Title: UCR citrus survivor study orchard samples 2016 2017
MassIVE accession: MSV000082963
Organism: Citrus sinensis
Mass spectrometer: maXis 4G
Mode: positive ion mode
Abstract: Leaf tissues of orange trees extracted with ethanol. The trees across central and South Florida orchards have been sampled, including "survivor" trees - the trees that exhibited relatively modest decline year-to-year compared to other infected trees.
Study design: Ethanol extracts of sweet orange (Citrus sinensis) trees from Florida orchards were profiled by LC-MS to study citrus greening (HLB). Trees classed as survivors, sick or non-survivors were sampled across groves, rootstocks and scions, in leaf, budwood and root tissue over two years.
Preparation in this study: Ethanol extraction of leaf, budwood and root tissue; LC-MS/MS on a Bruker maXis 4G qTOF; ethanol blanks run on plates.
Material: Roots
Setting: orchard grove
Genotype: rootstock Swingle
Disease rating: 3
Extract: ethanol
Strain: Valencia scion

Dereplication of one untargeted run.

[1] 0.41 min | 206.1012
# <10%
83.0510	146.0521	148.0429	159.1283	188.0533	191.0441
# 10-30%
82.0657 [C5H8N+]	144.0108	188.0004	189.0926
# >30%
142.0846 [C7H12NO2+]	146.0816	188.0909 [C8H14NO4+]	206.1038
-> Composition C8H16NO5+; not identified further.

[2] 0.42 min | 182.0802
# <10%
91.0538 [C7H7+]	113.9641	137.0779	141.9555	147.0431 [C9H7O2+]	166.0585	170.0484
# 10-30%
119.0486 [C8H7O+]	123.0426 [C7H7O2+]
# >30%
136.0752 [C8H10NO+]	165.0528 [C9H9O3+]	182.0793 [precursor]
-> Neutral formula C9H11NO3 ([M+H]+); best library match Tyrosine, SMILES NC(Cc1ccc(O)cc1)C(=O)O. Belongs to Carboxylic acids and derivatives.

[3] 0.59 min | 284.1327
# <10%
87.0426 [C4H7O2+]	91.0381 [C3H7O3+]	122.0794	146.0507
# 10-30%
97.0275 [C5H5O2+]	105.0539 [C4H9O3+]	127.0384 [C6H7O3+]	180.0847 [C6H14NO5+]	284.1316 [precursor]
# >30%
85.0278 [C4H5O2+]	145.0488 [C6H9O4+]	152.0561	163.0584 [C6H11O5+]	267.1068 [C10H19O8+]
-> Likely formula C10H18O8 ([M+NH4]+, ion C10H22NO8+).

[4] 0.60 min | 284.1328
# <10%
91.0390 [C3H7O3+]	122.0791	146.0523	203.0241
# 10-30%
97.0271 [C5H5O2+]	105.0544 [C4H9O3+]	127.0380 [C6H7O3+]	180.0860 [C6H14NO5+]	284.1302 [precursor]
# >30%
85.0278 [C4H5O2+]	145.0485 [C6H9O4+]	152.0542 [C4H10NO5+]	163.0590 [C6H11O5+]	267.1051 [C10H19O8+]
-> Composition C10H22NO8+; not identified further.

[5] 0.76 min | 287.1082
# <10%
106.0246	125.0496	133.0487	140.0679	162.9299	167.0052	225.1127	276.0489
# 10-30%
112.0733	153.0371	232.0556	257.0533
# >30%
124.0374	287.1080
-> No annotation.

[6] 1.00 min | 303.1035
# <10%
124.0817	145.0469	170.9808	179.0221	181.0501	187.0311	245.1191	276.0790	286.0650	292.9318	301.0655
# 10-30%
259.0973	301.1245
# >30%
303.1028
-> Unknown.

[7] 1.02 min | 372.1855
# <10%
103.0380 [C4H7O3+]	127.0391 [C6H7O3+]	147.0392	255.0871	301.1031	355.1599 [C14H27O10+]
# 10-30%
145.0473 [C6H9O4+]	164.0884	265.0576	273.0944 [C12H17O7+]
# >30%
85.0276 [C4H5O2+]	129.0531 [C6H9O3+]	147.0647 [C6H11O4+]	309.1174 [C12H21O9+]
-> Likely formula C14H26O10 ([M+NH4]+, ion C14H30NO10+).
Structure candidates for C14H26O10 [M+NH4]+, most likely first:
  Ethyl rutinoside, CCOC1OC(COC2OC(C)C(O)C(O)C2O)C(O)C(O)C1O 13%
  CCOC1OC(CO)C(O)C(O)C1OC1OC(C)C(O)C(O)C1O (in silico) 6%
  not listed 81%

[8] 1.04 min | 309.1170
# <10%
91.0389 [C3H7O3+]	136.0838	291.0884
# 10-30%
83.0486 [C5H7O+]	127.0331	145.0472 [C6H9O4+]	195.0669	249.0595 [C9H13O8+]	273.0316	284.0912	309.1173 [precursor]
# >30%
85.0280 [C4H5O2+]	129.0552	147.0647 [C6H11O4+]
-> Composition C12H21O9+; not identified further.
Structure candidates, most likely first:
  Neohesperidose, CC1OC(OC2C(O)OC(CO)C(O)C2O)C(O)C(O)C1O as [M+H-H2O]+ 24%
  OCC1OC(OC2C3COC2C(O)CO3)C(O)C(O)C1O as [M+H]+ 11%
  CC1(C(=O)O)OC1CCOC1OC(CO)C(O)C(O)C1O as [M+H]+ 6%
  not listed 59%

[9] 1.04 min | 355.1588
# <10%
75.0434 [C3H7O2+]	148.0716	196.0710	196.0951	224.0723	255.0826 [C12H15O6+]
# 10-30%
127.0373 [C6H7O3+]	145.0493 [C6H9O4+]	163.0586 [C6H11O5+]	309.1172 [C12H21O9+]	353.0496
# >30%
85.0272 [C4H5O2+]	129.0517	147.0643 [C6H11O4+]
-> Likely formula C14H26O10 ([M+H]+, ion C14H27O10+). Class: Organooxygen compounds.
Structure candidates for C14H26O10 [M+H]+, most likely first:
  Ethyl rutinoside, CCOC1OC(COC2OC(C)C(O)C(O)C2O)C(O)C(O)C1O 15%
  CCOC1OC(CO)C(OC2OC(C)C(O)C(O)C2O)C(O)C1O (in silico) 7%
  not listed 78%

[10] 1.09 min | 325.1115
# 10-30%
87.0058 [C3H3O3+]	97.0308	159.0179	271.0837	274.0533	289.0938	297.1149 [C11H21O9+]
# >30%
85.0275 [C4H5O2+]	105.0165 [C3H5O4+]	109.0293	127.0390 [C6H7O3+]	145.0485 [C6H9O4+]	231.0478 [C9H11O7+]	249.0643
-> Composition C12H21O10+; not identified further.

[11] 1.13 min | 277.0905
# <10%
81.0335 [C5H5O+]	85.0280 [C4H5O2+]	87.0063 [C3H3O3+]	97.0262 [C5H5O2+]	99.0427 [C5H7O2+]	145.0500	147.0294	198.9545	213.0354	232.0490	234.9506
# 10-30%
109.0254	231.0485 [C9H11O7+]
# >30%
127.0379 [C6H7O3+]
-> Composition C11H17O8+; not identified further.

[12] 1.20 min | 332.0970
# <10%
101.0242	106.0361	147.0279 [C5H7O5+]	149.0579 [C9H9O2+]	165.0390 [C5H9O6+]	193.0340 [C6H9O7+]	251.0565	279.0473	298.0663	315.0676 [C13H15O9+]
# 10-30%
123.0417 [C7H7O2+]
# >30%
105.0323 [C7H5O+]	297.0587 [C13H13O8+]
-> Likely formula C13H14O9 ([M+NH4]+, ion C13H18NO9+).
Structure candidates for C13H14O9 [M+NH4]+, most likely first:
  2-benzoyloxy-3,4,5-trihydroxyhexanedioic acid, O=C(OC(C(=O)O)C(O)C(O)C(O)C(=O)O)c1ccccc1 50%
  O=C(OC(C(O)C(=O)O)C(O)C(O)C(=O)O)c1ccccc1 (in silico) 4%
  not listed 46%

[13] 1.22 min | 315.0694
# <10%
77.0379	101.0219 [C4H5O3+]	106.0342	129.0179	147.0266 [C5H7O5+]	149.0591	165.0395	251.0580
# 10-30%
123.0424 [C7H7O2+]	297.0598 [C13H13O8+]
# >30%
105.0324 [C7H5O+]
-> Composition C13H15O9+; not identified further.

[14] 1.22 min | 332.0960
# <10%
101.0238 [C4H5O3+]	129.0175	147.0278 [C5H7O5+]	149.0606	165.0401	193.0322 [C6H9O7+]	215.0189	251.0505	279.0454 [C13H11O7+]	298.0633	315.0691 [C13H15O9+]
# 10-30%
123.0431 [C7H7O2+]
# >30%
105.0328 [C7H5O+]	297.0597 [C13H13O8+]
-> Likely formula C13H14O9 ([M+NH4]+, ion C13H18NO9+).
Structure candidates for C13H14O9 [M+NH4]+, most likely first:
  2-benzoyloxy-3,4,5-trihydroxyhexanedioic acid, O=C(OC(C(=O)O)C(O)C(O)C(O)C(=O)O)c1ccccc1 50%
  O=C(OC(C(O)C(=O)O)C(O)C(O)C(=O)O)c1ccccc1 (in silico) 4%
  not listed 46%

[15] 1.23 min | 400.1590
# <10%
85.0281 [C4H5O2+]	97.0274	105.0304	109.0271 [C6H5O2+]	122.0684	127.0378 [C6H7O3+]	153.1084	187.0600 [C8H11O5+]	314.1593 [C15H24NO6+]	356.1693 [C17H26NO7+]	357.1783
# 10-30%
152.1058 [C9H14NO+]
# >30%
121.0636 [C8H9O+]	400.1586 [precursor]
-> Likely formula C18H25NO9 ([M+H]+, ion C18H26NO9+). Class: Organooxygen compounds.
Structure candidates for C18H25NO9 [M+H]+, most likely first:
  CNCCc1ccc(OC2OC(COC(=O)CC(=O)O)C(O)C(O)C2O)cc1 (in silico) 22%
  not listed 78%

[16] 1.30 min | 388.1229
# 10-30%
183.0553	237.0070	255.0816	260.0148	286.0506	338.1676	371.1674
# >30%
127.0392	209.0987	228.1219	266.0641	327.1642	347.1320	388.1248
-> Not annotated.

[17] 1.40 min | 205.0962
# <10%
118.0646 [C8H8N+]	130.0658	132.0805 [C9H10N+]	144.0799 [C10H10N+]	159.0900 [C10H11N2+]	170.0579 [C11H8NO+]	189.0719
# 10-30%
146.0591 [C9H8NO+]
# >30%
188.0697 [C11H10NO2+]	205.0956 [precursor]
-> Level 2: Tryptophan | C11H12N2O2 | [M+H]+ | NC(Cc1c[nH]c2ccccc12)C(=O)O Alternative with the same formula: O=C(O)CNCc1c[nH]c2ccccc12. Belongs to Organoheterocyclic compounds / Indoles and derivatives.

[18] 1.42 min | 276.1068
# <10%
84.0814	112.0759 [C6H10NO+]	120.0774	130.0854 [C6H12NO2+]	145.1041	172.0923	177.0540 [C10H9O3+]	234.0975 [C9H16NO6+]	258.0967 [C11H16NO6+]
# 10-30%
102.0905 [C5H12NO+]	148.0960 [C6H14NO3+]
# >30%
144.1011 [C7H14NO2+]	190.1054 [C8H16NO4+]	276.1067 [precursor]
-> Composition C11H18NO7+; not identified further. Class: Carboxylic acids and derivatives.

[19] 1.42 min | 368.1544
# 10-30%
85.0268 [C4H5O2+]	87.0067 [C3H3O3+]	109.0265 [C6H5O2+]	128.0411	145.0281 [C9H5O2+]	159.0293	169.1227	315.1056 [C14H19O8+]
# >30%
105.0170 [C3H5O4+]	127.0382 [C6H7O3+]	145.0497 [C6H9O4+]	177.0518 [C10H9O3+]	231.0481	249.0581 [C9H13O8+]
-> Composition C14H26NO10+; not identified further.

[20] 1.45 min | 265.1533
# <10%
89.1067 [C4H13N2+ from *NCCCCN]	117.0322 [C8H5O+]	149.0581 [C9H9O2+ from *C=Cc1ccc(O)c(OC)c1]	248.1266 [C14H18NO3+]
# 10-30%
145.0268 [C9H5O2+]	178.0567
# >30%
177.0535 [C10H9O3+ feruloyl acylium]	265.1536 [precursor]
-> [M+H]+, C14H20N2O3, COc1cc(C=CC(=O)NCCCCN)ccc1O, Feruloylputrescine [level 2]

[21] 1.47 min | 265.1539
# <10%
89.1058 [C4H13N2+ from *NCCCCN]	117.0338 [C8H5O+]	149.0607	248.1254 [C14H18NO3+]
# 10-30%
145.0274 [C9H5O2+]	178.0572
# >30%
177.0532 [C10H9O3+ feruloyl acylium]	265.1541 [precursor]
-> Level 2: Feruloylputrescine | C14H20N2O3 | [M+H]+ | COc1cc(C=CC(=O)NCCCCN)ccc1O

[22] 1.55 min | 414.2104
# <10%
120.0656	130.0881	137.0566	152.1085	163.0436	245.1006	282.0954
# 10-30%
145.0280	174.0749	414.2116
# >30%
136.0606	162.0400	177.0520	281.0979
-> Not annotated.

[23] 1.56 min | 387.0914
# <10%
107.0475 [C7H7O+]	149.0565	209.0799 [C11H13O4+]
# 10-30%
145.0269 [C9H5O2+]	178.0556	385.1126
# >30%
177.0533 [C10H9O3+]
-> Likely formula C16H18O11 ([M+H]+, ion C16H19O11+).
Structure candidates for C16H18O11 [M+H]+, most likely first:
  O-Feruloylgalactaric acid, COc1cc(C=CC(=O)OC(C(=O)O)C(O)C(O)C(O)C(=O)O)ccc1O 30%
  not listed 70%

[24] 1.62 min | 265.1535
# <10%
89.1058 [C4H13N2+ from *NCCCCN]	117.0319 [C8H5O+]	149.0586 [C9H9O2+ from *C=Cc1ccc(O)c(OC)c1]	178.0566	248.1269 [C14H18NO3+]
# 10-30%
145.0270 [C9H5O2+]
# >30%
177.0531 [C10H9O3+ feruloyl acylium]	265.1535 [precursor]
-> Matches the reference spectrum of Feruloylputrescine. Formula C14H20N2O3, ion [M+H]+, structure COc1cc(C=CC(=O)NCCCCN)ccc1O. Class: Phenylpropanoids and polyketides / Cinnamic acids and derivatives.

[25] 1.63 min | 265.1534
# <10%
86.9888	115.0857 [C5H11N2O+ from *C(=O)NCCCCN]	132.9934	149.0594	248.1284 [C14H18NO3+]	249.0394
# 10-30%
145.0264 [C9H5O2+]	178.0576	202.9991
# >30%
177.0536 [C10H9O3+ feruloyl acylium]	265.1541 [precursor]
-> Feruloylputrescine, COc1cc(C=CC(=O)NCCCCN)ccc1O; C14H20N2O3, [M+H]+. No standard was run. Class: Cinnamic acids and derivatives.
Structure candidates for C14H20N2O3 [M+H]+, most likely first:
  Feruloylputrescine, COc1cc(C=CC(=O)NCCCCN)ccc1O 96%
  not listed 4%

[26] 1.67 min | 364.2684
# <10%
81.0679 [C6H9+]	96.0885	133.1013	147.0425	153.0643	292.2248 [C18H30NO2+]	310.2372 [C18H32NO3+]	344.2447	345.2448	346.2084
# 10-30%
328.2456 [C18H34NO4+]	347.2582
# >30%
346.2585 [C18H36NO5+]	364.2652 [precursor]
-> Likely formula C18H37NO6 ([M+H]+, ion C18H38NO6+).
Structure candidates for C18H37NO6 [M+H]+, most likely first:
  OCCCC(O)CCCCCCCCC(O)C1NC(CO)C(O)C1O 11%
  OCCCC(O)C(O)CCCCCCCCC1NC(CO)C(O)C1O 4%
  OCCCCC(O)CCCCCCCC(O)C1NC(CO)C(O)C1O (in silico) 4%
  not listed 81%

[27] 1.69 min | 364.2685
# <10%
133.0992	151.1099	281.1500	310.2380	326.2361	328.2467 [C18H34NO4+]	329.2507	344.2397	345.2447	362.2525
# 10-30%
347.2577
# >30%
346.2583 [C18H36NO5+]	364.2666 [precursor]
-> Likely formula C18H37NO6 ([M+H]+, ion C18H38NO6+).
Structure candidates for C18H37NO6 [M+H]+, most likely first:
  OCCCC(O)CCCCCCCCC(O)C1NC(CO)C(O)C1O 11%
  OCCCC(O)C(O)CCCCCCCCC1NC(CO)C(O)C1O 4%
  OCCCCC(O)CCCCCCCC(O)C1NC(CO)C(O)C1O (in silico) 4%
  not listed 81%

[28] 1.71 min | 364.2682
# <10%
116.0692 [C5H10NO2+]	145.1005 [C11H13+]	149.1272	174.0897	200.0674	310.2392	344.2397	345.2451
# 10-30%
216.1005	328.2491	347.2603	362.1225
# >30%
346.2579 [C18H36NO5+]	364.2695 [precursor]
-> Likely formula C18H37NO6 ([M+H]+, ion C18H38NO6+).
Structure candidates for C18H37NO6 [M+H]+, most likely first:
  OCCCC(O)CCCCCCCCC(O)C1NC(CO)C(O)C1O 11%
  OCCCC(O)C(O)CCCCCCCCC1NC(CO)C(O)C1O 4%
  OCCCCC(O)CCCCCCCC(O)C1NC(CO)C(O)C1O (in silico) 4%
  not listed 81%

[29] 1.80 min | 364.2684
# <10%
145.0556	154.0857 [C8H12NO2+]	182.0422	216.1585 [C11H22NO3+]	245.1032	263.1059	292.2231 [C18H30NO2+]	310.2387	344.2353	347.2560	362.2543
# 10-30%
328.2445 [C18H34NO4+]
# >30%
346.2592 [C18H36NO5+]	364.2683 [precursor]
-> Composition C18H38NO6+; not identified further.
Structure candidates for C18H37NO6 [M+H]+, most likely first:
  OCCCC(O)CCCCCCCCC(O)C1NC(CO)C(O)C1O 20%
  N-dodecyl-2,3,4,5,6-pentahydroxyhexanamide, CCCCCCCCCCCCNC(=O)C(O)C(O)C(O)C(O)CO 12%
  not listed 68%

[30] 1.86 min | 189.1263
# <10%
86.0301	105.0675	128.0590	133.0620	141.0737	147.1159 [C11H15+]	172.0909	172.1262	177.0371	180.0740
# 10-30%
145.1002 [C11H13+]	156.0925	171.1169 [C13H15+]
# >30%
189.1260 [precursor]
-> Composition C13H17O+; not identified further.
Structure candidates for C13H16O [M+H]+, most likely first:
  3,3,5,6-Tetramethyl-1-indanone, Cc1cc2c(cc1C)C(C)(C)CC2=O 9%
  2-(3,4,5-trimethylphenyl)-2,3-dihydrofuran, Cc1cc(C2CC=CO2)cc(C)c1C 7%
  3,3,5,7-tetramethyl-2H-inden-1-one, Cc1cc(C)c2c(c1)C(C)(C)CC2=O 5%
  not listed 79%

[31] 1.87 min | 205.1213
# <10%
105.0697 [C8H9+]	117.0670	160.1204	163.0755 [C10H11O2+]	175.0382
# 10-30%
131.0845 [C10H11+]	144.0932	145.0641 [C10H9O+]	145.1002 [C11H13+]	149.0576 [C9H9O2+]	161.1301 [C12H17+]	187.1088 [C13H15O+]
# >30%
159.1151 [C12H15+]	205.1214 [precursor]
-> Composition C13H17O2+; not identified further.

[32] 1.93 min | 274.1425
# <10%
144.0803 [C10H10N+]	145.0840	173.0794	176.0723	188.0708	203.0892	216.0984 [C13H14NO2+]	224.1055 [C15H14NO+]	226.0855 [C14H12NO2+]	257.1345
# 10-30%
172.0747 [C11H10NO+]
# >30%
202.0851 [C12H12NO2+]	256.1313 [C16H18NO2+]	274.1428 [precursor]
-> Likely formula C16H19NO3 ([M+H]+, ion C16H20NO3+).
Structure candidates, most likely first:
  COc1c(CC2OC2(C)C)c(=O)n(C)c2ccccc12 as [M+H]+ 14%
  Edulinine, COc1c(CC(O)C(C)(C)O)c(=O)n(C)c2ccccc12 as [M+H-H2O]+ 11%
  Orijanone, COc1c(CC(=O)C(C)C)c(=O)n(C)c2ccccc12 as [M+H]+ 11%
  COc1c2c(nc3c(C)cccc13)OC(C(C)(C)O)C2 as [M+H]+ (in silico) 6%
  not listed 58%

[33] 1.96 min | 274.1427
# <10%
115.0552	144.0801 [C10H10N+]	176.0714	200.0687 [C12H10NO2+]	216.1026	224.1078	226.0857 [C14H12NO2+]	227.0883	241.1110	257.1343
# 10-30%
172.0746 [C11H10NO+]	202.0845 [C12H12NO2+]	256.1305 [C16H18NO2+]
# >30%
274.1426 [precursor]
-> Likely formula C16H19NO3 ([M+H]+, ion C16H20NO3+). Class: Quinolines and derivatives.
Structure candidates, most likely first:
  COc1c(CC2OC2(C)C)c(=O)n(C)c2ccccc12 as [M+H]+ 14%
  Edulinine, COc1c(CC(O)C(C)(C)O)c(=O)n(C)c2ccccc12 as [M+H-H2O]+ 11%
  Orijanone, COc1c(CC(=O)C(C)C)c(=O)n(C)c2ccccc12 as [M+H]+ 11%
  COc1c2c(nc3c(C)cccc13)OC(C(C)(C)O)C2 as [M+H]+ (in silico) 6%
  not listed 58%
